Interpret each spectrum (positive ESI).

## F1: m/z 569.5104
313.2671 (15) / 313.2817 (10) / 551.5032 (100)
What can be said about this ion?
C35H69O5+; most likely C35H68O5 as [M+H]+. No structure assigned. Estimated probability 0.99. RT 474 s.
Assigned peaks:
  551.5032 C35H67O4+ (H2O lost)

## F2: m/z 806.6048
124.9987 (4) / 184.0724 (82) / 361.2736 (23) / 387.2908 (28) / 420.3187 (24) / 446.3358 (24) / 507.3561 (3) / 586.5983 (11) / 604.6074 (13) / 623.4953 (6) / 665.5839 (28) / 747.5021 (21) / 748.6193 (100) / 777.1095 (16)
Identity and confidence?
Precursor ion composition C47H85NO7P+; no structure assigned. RT 475 s.
Assigned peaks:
  184.0724 C5H15NO4P+
  361.2736 C23H37O3+
  387.2908 C25H39O3+

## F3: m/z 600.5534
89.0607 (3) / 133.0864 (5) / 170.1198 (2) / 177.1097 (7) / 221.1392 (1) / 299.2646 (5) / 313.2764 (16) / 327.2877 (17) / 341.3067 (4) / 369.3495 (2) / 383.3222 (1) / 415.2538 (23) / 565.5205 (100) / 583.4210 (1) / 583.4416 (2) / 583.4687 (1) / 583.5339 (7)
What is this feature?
Tentative composition C36H74NO5+. RT 484 s.
Assigned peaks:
  313.2764 C22H35N+•
  327.2877 C20H39O3+
  341.3067 C21H41O3+
  565.5205 C36H69O4+ (H2O + NH3 lost)

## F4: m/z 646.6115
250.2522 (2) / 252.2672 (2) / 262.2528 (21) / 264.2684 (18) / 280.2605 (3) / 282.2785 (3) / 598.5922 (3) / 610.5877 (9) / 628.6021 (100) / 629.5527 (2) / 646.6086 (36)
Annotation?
The ion is C42H80NO3+. Likely class: Sphingolipids. Estimated probability 0.99. RT 488 s.
Assigned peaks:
  262.2528 C18H32N+
  264.2684 C18H34N+
  628.6021 C42H78NO2+ (H2O lost)
  646.6086 C42H80NO3+ (precursor)

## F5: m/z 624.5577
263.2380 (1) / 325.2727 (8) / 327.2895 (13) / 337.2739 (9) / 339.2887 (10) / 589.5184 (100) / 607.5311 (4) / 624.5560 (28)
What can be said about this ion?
C38H74NO5+; most likely C38H70O5 as [M+NH4]+. No structure assigned. Estimated probability 0.98. RT 470 s.
Assigned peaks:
  325.2727 C20H37O3+
  327.2895 C20H39O3+
  337.2739 C21H37O3+
  339.2887 C21H39O3+
  589.5184 C38H69O4+ (H2O + NH3 lost)
  624.5560 C38H74NO5+ (precursor)

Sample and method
Method: positive mode
Run type: pooled QC
Data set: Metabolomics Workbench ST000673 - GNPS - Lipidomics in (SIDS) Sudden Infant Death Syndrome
